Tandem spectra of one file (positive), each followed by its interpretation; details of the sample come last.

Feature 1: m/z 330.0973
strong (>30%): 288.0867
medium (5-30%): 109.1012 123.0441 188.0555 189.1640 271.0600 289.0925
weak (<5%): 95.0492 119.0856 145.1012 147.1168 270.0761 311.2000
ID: C17H16NO6+; most likely C17H15NO6 as [M+H]+. No structure assigned. Retention time: 4.9 min.
Fragment ions: 95.0492: C6H7O+ | 119.0856: C9H11+ | 123.0441: C7H7O2+ | 145.1012: C11H13+ | 188.0555: C7H10NO5+ | 270.0761: C15H12NO4+ | 271.0600: C15H11O5+ | 288.0867: C15H14NO5+

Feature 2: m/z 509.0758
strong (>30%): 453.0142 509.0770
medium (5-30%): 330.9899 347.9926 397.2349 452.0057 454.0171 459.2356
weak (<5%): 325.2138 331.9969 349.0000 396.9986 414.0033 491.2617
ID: Unassigned. Retention time: 4.9 min.

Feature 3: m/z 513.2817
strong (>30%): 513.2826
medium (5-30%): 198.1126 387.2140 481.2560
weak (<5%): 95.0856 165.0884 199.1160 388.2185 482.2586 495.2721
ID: C28H42NaO7+; most likely C28H42O7 as [M+Na]+. No structure assigned. Retention time: 4.9 min.
Fragment ions: 95.0856: C7H11+ | 165.0884: C8H14NaO2+ | 387.2140: C21H32NaO5+ | 481.2560: C27H38NaO6+ | 495.2721: C28H40NaO6+ | 513.2826: C28H42NaO7+ (precursor)

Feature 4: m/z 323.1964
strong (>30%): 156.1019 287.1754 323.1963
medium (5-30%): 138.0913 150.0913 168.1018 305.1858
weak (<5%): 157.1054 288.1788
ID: Ion formula probably C17H27N2O4+. Retention time: 5.0 min.
Fragment ions: 138.0913: C8H12NO+ | 150.0913: C9H12NO+ | 156.1019: C8H14NO2+ | 168.1018: C9H14NO2+ | 287.1754: C17H23N2O2+ | 305.1858: C17H25N2O3+ | 323.1963: C17H27N2O4+ (precursor)

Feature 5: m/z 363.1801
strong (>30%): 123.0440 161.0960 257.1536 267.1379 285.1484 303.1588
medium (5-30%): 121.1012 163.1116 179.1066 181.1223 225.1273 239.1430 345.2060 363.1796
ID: C20H27O6+; most likely C20H26O6 as [M+H]+. No structure assigned. Retention time: 5.0 min.
Fragment ions: 121.1012: C9H13+ | 123.0440: C7H7O2+ | 161.0960: C11H13O+ | 163.1116: C11H15O+ | 179.1066: C11H15O2+ | 181.1223: C11H17O2+ | 225.1273: C16H17O+ | 239.1430: C17H19O+ | 257.1536: C17H21O2+ | 267.1379: C18H19O2+ | 285.1484: C18H21O3+ | 303.1588: C18H23O4+ | 363.1796: C20H27O6+ (precursor)

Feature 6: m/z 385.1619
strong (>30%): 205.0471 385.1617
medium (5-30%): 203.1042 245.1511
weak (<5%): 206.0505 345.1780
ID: C20H26NaO6+; most likely C20H26O6 as [M+Na]+. No structure assigned. Retention time: 5.0 min.
Fragment ions: 203.1042: C11H16NaO2+ | 205.0471: C9H10NaO4+ | 245.1511: C14H22NaO2+ | 385.1617: C20H26NaO6+ (precursor)

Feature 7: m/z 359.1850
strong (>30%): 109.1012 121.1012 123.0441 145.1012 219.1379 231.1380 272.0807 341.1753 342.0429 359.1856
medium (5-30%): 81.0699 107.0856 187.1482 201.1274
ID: The ion is C21H27O5+. Retention time: 5.0 min.
Fragment ions: 81.0699: C6H9+ | 107.0856: C8H11+ | 109.1012: C8H13+ | 121.1012: C9H13+ | 123.0441: C7H7O2+ | 145.1012: C11H13+ | 187.1482: C14H19+ | 201.1274: C14H17O+ | 219.1379: C14H19O2+ | 231.1380: C15H19O2+ | 341.1753: C21H25O4+ | 359.1856: C21H27O5+ (precursor)

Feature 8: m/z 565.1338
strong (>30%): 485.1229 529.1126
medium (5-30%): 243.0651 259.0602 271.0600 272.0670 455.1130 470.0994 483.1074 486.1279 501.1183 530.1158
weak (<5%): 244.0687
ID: C29H25O12+; most likely C29H24O12 as [M+H]+. No structure assigned. Retention time: 5.1 min.
Possible structures for C29H24O12 [M+H]+ (probability): COc1cc(O)c(C(=O)O)c(-c2c(C)cc(O)c(O)c2-c2c(O)c(O)cc(C)c2-c2cc(O)cc(O)c2C(=O)O)c1 (in silico): 0.13 | something else: 0.87
Fragment ions: 243.0651: C14H11O4+ | 259.0602: C14H11O5+ | 271.0600: C15H11O5+ | 455.1130: C27H19O7+ | 483.1074: C28H19O8+ | 485.1229: C28H21O8+ | 501.1183: C28H21O9+ | 529.1126: C29H21O10+

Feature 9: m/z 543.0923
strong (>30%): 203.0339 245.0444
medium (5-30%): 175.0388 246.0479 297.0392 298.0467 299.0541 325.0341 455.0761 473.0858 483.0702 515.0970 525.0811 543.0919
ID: C29H19O11+; most likely C29H18O11 as [M+H]+. No structure assigned. Retention time: 5.1 min.
Fragment ions: 175.0388: C10H7O3+ | 203.0339: C11H7O4+ | 245.0444: C13H9O5+ | 297.0392: C16H9O6+ | 298.0467: C16H10O6+• | 299.0541: C16H11O6+ | 325.0341: C17H9O7+ | 455.0761: C26H15O8+ | 473.0858: C26H17O9+ | 483.0702: C27H15O9+ | 515.0970: C28H19O10+ | 525.0811: C29H17O10+ | 543.0919: C29H19O11+ (precursor)

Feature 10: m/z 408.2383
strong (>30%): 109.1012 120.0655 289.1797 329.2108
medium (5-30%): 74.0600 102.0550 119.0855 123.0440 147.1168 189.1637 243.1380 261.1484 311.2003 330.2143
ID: C22H34NO6+; most likely C22H33NO6 as [M+H]+. No structure assigned. Retention time: 5.1 min.
Fragment ions: 74.0600: C3H8NO+ | 102.0550: C4H8NO2+ | 109.1012: C8H13+ | 119.0855: C9H11+ | 120.0655: C4H10NO3+ | 123.0440: C7H7O2+ | 147.1168: C11H15+ | 189.1637: C14H21+ | 243.1380: C16H19O2+ | 261.1484: C16H21O3+ | 289.1797: C18H25O3+ | 311.2003: C21H27O2+ | 329.2108: C21H29O3+

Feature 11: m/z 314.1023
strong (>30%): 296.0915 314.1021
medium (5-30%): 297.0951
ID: C17H16NO5+; most likely C17H15NO5 as [M+H]+. No structure assigned. Retention time: 5.1 min.
Fragment ions: 296.0915: C17H14NO4+ | 314.1021: C17H16NO5+ (precursor)

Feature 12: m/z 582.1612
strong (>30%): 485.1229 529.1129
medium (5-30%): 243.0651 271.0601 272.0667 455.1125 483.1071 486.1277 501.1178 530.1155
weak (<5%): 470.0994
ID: C29H28NO12+; most likely C29H24O12 as [M+NH4]+. No structure assigned. Retention time: 5.1 min.
Fragment ions: 243.0651: C14H11O4+ | 271.0601: C15H11O5+ | 455.1125: C27H19O7+ | 483.1071: C28H19O8+ | 485.1229: C28H21O8+ | 501.1178: C28H21O9+ | 529.1129: C29H21O10+

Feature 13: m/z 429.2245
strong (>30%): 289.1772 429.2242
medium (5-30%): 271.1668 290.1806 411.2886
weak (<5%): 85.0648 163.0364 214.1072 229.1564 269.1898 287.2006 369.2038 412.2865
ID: C23H34NaO6+; most likely C23H34O6 as [M+Na]+. No structure assigned. Retention time: 5.1 min.
Fragment ions: 85.0648: C5H9O+ | 163.0364: C7H8NaO3+ | 229.1564: C14H22NaO+ | 269.1898: C19H25O+ | 271.1668: C16H24NaO2+ | 287.2006: C19H27O2+ | 289.1772: C16H26NaO3+ | 369.2038: C21H30NaO4+ | 429.2242: C23H34NaO6+ (precursor)

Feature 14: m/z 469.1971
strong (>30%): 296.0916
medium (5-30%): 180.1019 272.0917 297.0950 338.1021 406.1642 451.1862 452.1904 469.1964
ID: C25H29N2O7+; most likely C25H28N2O7 as [M+H]+. No structure assigned. Retention time: 5.2 min.
Fragment ions: 180.1019: C10H14NO2+ | 272.0917: C15H14NO4+ | 296.0916: C17H14NO4+ | 338.1021: C19H16NO5+ | 406.1642: C24H24NO5+ | 451.1862: C25H27N2O6+ | 469.1964: C25H29N2O7+ (precursor)

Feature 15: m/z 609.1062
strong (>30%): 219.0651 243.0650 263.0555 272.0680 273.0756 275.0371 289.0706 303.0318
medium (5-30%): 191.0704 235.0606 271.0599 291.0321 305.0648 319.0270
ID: C30H25O12S+; most likely C30H24O12S as [M+H]+. No structure assigned. Retention time: 5.2 min.
Fragment ions: 191.0704: C11H11O3+ | 219.0651: C12H11O4+ | 235.0606: C12H11O5+ | 243.0650: C14H11O4+ | 263.0555: C13H11O6+ | 271.0599: C15H11O5+ | 272.0680: C15H12O5+• | 273.0756: C15H13O5+ | 275.0371: C14H11O4S+ | 289.0706: C15H13O6+ | 291.0321: C14H11O5S+ | 303.0318: C15H11O5S+ | 305.0648: C15H13O7+ | 319.0270: C15H11O6S+

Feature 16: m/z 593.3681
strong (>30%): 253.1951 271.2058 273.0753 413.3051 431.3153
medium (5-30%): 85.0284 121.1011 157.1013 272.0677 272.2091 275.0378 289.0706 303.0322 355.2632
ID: C33H53O9+; most likely C33H52O9 as [M+H]+. No structure assigned. Likely class: Steroids and steroid derivatives. Retention time: 5.2 min.
Fragment ions: 85.0284: C4H5O2+ | 121.1011: C9H13+ | 157.1013: C12H13+ | 253.1951: C19H25+ | 271.2058: C19H27O+ | 272.0677: C15H12O5+• | 273.0753: C15H13O5+ | 289.0706: C15H13O6+ | 355.2632: C24H35O2+ | 413.3051: C27H41O3+ | 431.3153: C27H43O4+

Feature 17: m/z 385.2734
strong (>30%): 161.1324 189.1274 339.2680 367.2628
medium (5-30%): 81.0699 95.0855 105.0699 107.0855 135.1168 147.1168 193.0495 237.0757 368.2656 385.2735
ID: Level 3: related to the [M+H-H2O]+ ion of Methyl Deoxycholate, COC(=O)CCC(C)C1CCC2C3CCC4CC(O)CCC4(C)C3CC(O)C12C, with -H4 (-4.0313 Da). That gives C25H37O3+. The link is tentative. Retention time: 5.2 min.
Fragment ions: 81.0699: C6H9+ | 95.0855: C7H11+ | 105.0699: C8H9+ | 107.0855: C8H11+ | 135.1168: C10H15+ | 147.1168: C11H15+ | 161.1324: C12H17+ | 339.2680: C24H35O+ | 367.2628: C25H35O2+ | 385.2735: C25H37O3+ (precursor)

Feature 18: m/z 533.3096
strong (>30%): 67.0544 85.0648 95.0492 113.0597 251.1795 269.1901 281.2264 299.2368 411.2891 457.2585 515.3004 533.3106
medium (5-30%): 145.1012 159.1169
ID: C30H45O8+; most likely C30H44O8 as [M+H]+. No structure assigned. Retention time: 5.2 min.
Fragment ions: 67.0544: C5H7+ | 85.0648: C5H9O+ | 95.0492: C6H7O+ | 113.0597: C6H9O2+ | 145.1012: C11H13+ | 159.1169: C12H15+ | 251.1795: C19H23+ | 269.1901: C19H25O+ | 281.2264: C21H29+ | 299.2368: C21H31O+ | 411.2891: C27H39O3+ | 457.2585: C27H37O6+ | 515.3004: C30H43O7+ | 533.3106: C30H45O8+ (precursor)

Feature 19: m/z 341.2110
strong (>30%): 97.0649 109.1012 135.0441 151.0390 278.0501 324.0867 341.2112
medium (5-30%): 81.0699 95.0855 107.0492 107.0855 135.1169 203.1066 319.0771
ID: The ion is C22H29O3+. Retention time: 5.2 min.
Fragment ions: 81.0699: C6H9+ | 95.0855: C7H11+ | 97.0649: C6H9O+ | 107.0492: C7H7O+ | 107.0855: C8H11+ | 109.1012: C8H13+ | 135.0441: C8H7O2+ | 135.1169: C10H15+ | 151.0390: C8H7O3+ | 203.1066: C13H15O2+ | 341.2112: C22H29O3+ (precursor)

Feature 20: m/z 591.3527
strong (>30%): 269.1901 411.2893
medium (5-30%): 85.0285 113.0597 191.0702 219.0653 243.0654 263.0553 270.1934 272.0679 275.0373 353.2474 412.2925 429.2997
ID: C33H51O9+; most likely C33H50O9 as [M+H]+. No structure assigned. Likely class: Steroids and steroid derivatives. Retention time: 5.3 min.
Fragment ions: 85.0285: C4H5O2+ | 113.0597: C6H9O2+ | 191.0702: C11H11O3+ | 219.0653: C12H11O4+ | 243.0654: C14H11O4+ | 263.0553: C13H11O6+ | 269.1901: C19H25O+ | 272.0679: C15H12O5+• | 353.2474: C24H33O2+ | 411.2893: C27H39O3+ | 429.2997: C27H41O4+

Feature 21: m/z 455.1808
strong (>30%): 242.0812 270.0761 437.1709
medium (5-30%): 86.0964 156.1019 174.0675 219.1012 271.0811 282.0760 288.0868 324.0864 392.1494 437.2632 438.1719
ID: Ion formula probably C24H27N2O7+. Retention time: 5.3 min.
Fragment ions: 86.0964: C5H12N+ | 156.1019: C8H14NO2+ | 219.1012: C13H15O3+ | 242.0812: C14H12NO3+ | 270.0761: C15H12NO4+ | 282.0760: C16H12NO4+ | 288.0868: C15H14NO5+ | 324.0864: C18H14NO5+ | 392.1494: C23H22NO5+ | 437.1709: C24H25N2O6+

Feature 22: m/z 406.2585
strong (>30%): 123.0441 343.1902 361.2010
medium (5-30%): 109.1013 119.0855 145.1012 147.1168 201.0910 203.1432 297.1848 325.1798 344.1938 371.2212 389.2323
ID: The ion is C23H36NO5+. Likely class: Prenol lipids. Retention time: 5.3 min.
Fragment ions: 109.1013: C8H13+ | 119.0855: C9H11+ | 123.0441: C7H7O2+ | 145.1012: C11H13+ | 147.1168: C11H15+ | 201.0910: C13H13O2+ | 203.1432: C14H19O+ | 297.1848: C20H25O2+ | 325.1798: C21H25O3+ | 343.1902: C21H27O4+ | 361.2010: C21H29O5+ | 371.2212: C23H31O4+ | 389.2323: C23H33O5+

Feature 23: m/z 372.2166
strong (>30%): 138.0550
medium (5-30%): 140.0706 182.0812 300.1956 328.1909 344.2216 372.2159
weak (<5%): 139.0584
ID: The ion is C22H30NO4+. Retention time: 5.4 min.
Fragment ions: 138.0550: C7H8NO2+ | 140.0706: C7H10NO2+ | 182.0812: C9H12NO3+ | 300.1956: C19H26NO2+ | 328.1909: C20H26NO3+ | 344.2216: C21H30NO3+ | 372.2159: C22H30NO4+ (precursor)

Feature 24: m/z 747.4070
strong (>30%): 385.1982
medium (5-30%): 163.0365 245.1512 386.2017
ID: The ion is C42H60NaO10+. Likely class: Naphthopyrans. Retention time: 5.4 min.
Fragment ions: 163.0365: C7H8NaO3+ | 245.1512: C14H22NaO2+ | 385.1982: C21H30NaO5+

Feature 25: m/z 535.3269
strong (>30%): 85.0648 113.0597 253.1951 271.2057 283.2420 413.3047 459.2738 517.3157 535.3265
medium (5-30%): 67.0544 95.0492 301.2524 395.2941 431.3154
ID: The ion is C30H47O8+. Retention time: 5.4 min.
Fragment ions: 67.0544: C5H7+ | 85.0648: C5H9O+ | 95.0492: C6H7O+ | 113.0597: C6H9O2+ | 253.1951: C19H25+ | 271.2057: C19H27O+ | 283.2420: C21H31+ | 301.2524: C21H33O+ | 395.2941: C27H39O2+ | 413.3047: C27H41O3+ | 431.3154: C27H43O4+ | 459.2738: C27H39O6+ | 517.3157: C30H45O7+ | 535.3265: C30H47O8+ (precursor)

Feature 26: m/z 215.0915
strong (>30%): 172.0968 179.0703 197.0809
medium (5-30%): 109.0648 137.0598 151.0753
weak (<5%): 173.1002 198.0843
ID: C10H15O5+; most likely C10H14O5 as [M+H]+. No structure assigned. Retention time: 5.5 min.
Fragment ions: 109.0648: C7H9O+ | 137.0598: C8H9O2+ | 151.0753: C9H11O2+ | 179.0703: C10H11O3+ | 197.0809: C10H13O4+

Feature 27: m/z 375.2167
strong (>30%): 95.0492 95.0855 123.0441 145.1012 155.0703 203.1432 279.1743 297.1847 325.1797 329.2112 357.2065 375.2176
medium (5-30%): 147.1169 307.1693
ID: The ion is C22H31O5+. Likely class: Prenol lipids. Retention time: 5.5 min.
Fragment ions: 95.0492: C6H7O+ | 95.0855: C7H11+ | 123.0441: C7H7O2+ | 145.1012: C11H13+ | 147.1169: C11H15+ | 155.0703: C8H11O3+ | 203.1432: C14H19O+ | 279.1743: C20H23O+ | 297.1847: C20H25O2+ | 307.1693: C21H23O2+ | 325.1797: C21H25O3+ | 329.2112: C21H29O3+ | 357.2065: C22H29O4+ | 375.2176: C22H31O5+ (precursor)

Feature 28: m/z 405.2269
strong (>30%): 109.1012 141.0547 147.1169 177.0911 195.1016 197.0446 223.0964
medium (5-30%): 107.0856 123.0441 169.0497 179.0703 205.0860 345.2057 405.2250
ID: The ion is C23H33O6+. Retention time: 5.5 min.
Fragment ions: 107.0856: C8H11+ | 109.1012: C8H13+ | 123.0441: C7H7O2+ | 141.0547: C7H9O3+ | 147.1169: C11H15+ | 169.0497: C8H9O4+ | 177.0911: C11H13O2+ | 179.0703: C10H11O3+ | 195.1016: C11H15O3+ | 197.0446: C9H9O5+ | 205.0860: C12H13O3+ | 223.0964: C12H15O4+ | 345.2057: C21H29O4+ | 405.2250: C23H33O6+ (precursor)

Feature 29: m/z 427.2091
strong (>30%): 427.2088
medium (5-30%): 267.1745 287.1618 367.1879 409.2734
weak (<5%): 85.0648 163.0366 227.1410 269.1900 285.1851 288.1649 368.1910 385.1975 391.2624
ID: C23H32NaO6+; most likely C23H32O6 as [M+Na]+. No structure assigned. Retention time: 5.5 min.
Fragment ions: 85.0648: C5H9O+ | 163.0366: C7H8NaO3+ | 227.1410: C14H20NaO+ | 267.1745: C19H23O+ | 269.1900: C19H25O+ | 285.1851: C19H25O2+ | 287.1618: C16H24NaO3+ | 367.1879: C21H28NaO4+ | 385.1975: C21H30NaO5+ | 427.2088: C23H32NaO6+ (precursor)

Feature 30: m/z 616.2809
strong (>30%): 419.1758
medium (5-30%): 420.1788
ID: Not annotated. Retention time: 5.5 min.

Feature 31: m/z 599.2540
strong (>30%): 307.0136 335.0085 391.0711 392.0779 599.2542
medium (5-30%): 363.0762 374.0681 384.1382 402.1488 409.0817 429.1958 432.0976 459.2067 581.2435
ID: Ion C28H33F2N8O5+; neutral C28H32F2N8O5, RDBE 16; structure open. Retention time: 5.5 min.
Fragment ions: 384.1382: C18H16F2N7O+ | 391.0711: C14H9F2N8O4+ | 432.0976: C18H14F2N6O5+• | 581.2435: C28H31F2N8O4+ | 599.2542: C28H33F2N8O5+ (precursor)

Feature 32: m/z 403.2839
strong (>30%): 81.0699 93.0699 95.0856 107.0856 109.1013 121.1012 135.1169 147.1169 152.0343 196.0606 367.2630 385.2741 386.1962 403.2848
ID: The ion is C25H39O4+. Retention time: 5.6 min.
Fragment ions: 81.0699: C6H9+ | 93.0699: C7H9+ | 95.0856: C7H11+ | 107.0856: C8H11+ | 109.1013: C8H13+ | 121.1012: C9H13+ | 135.1169: C10H15+ | 147.1169: C11H15+ | 367.2630: C25H35O2+ | 385.2741: C25H37O3+ | 403.2848: C25H39O4+ (precursor)

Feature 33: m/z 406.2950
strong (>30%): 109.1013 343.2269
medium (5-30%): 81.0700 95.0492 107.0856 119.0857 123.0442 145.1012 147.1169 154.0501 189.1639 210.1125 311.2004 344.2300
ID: The ion is C24H40NO4+. Likely class: Prenol lipids. Retention time: 5.6 min.
Fragment ions: 81.0700: C6H9+ | 95.0492: C6H7O+ | 107.0856: C8H11+ | 109.1013: C8H13+ | 119.0857: C9H11+ | 123.0442: C7H7O2+ | 145.1012: C11H13+ | 147.1169: C11H15+ | 154.0501: C7H8NO3+ | 189.1639: C14H21+ | 210.1125: C11H16NO3+ | 311.2004: C21H27O2+ | 343.2269: C22H31O3+

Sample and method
Organism or sample type: Alternaria
MS platform: Q Exactive
Study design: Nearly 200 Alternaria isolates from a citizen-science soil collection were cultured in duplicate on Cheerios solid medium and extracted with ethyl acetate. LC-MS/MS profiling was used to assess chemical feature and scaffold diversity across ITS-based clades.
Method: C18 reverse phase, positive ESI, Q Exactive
Material: fungal culture extract
Time: 3 weeks
Extract: ethyl acetate
Study: Chemical and Genetic Fungal Diversity
Tags: LCMS, ALTERNARIA
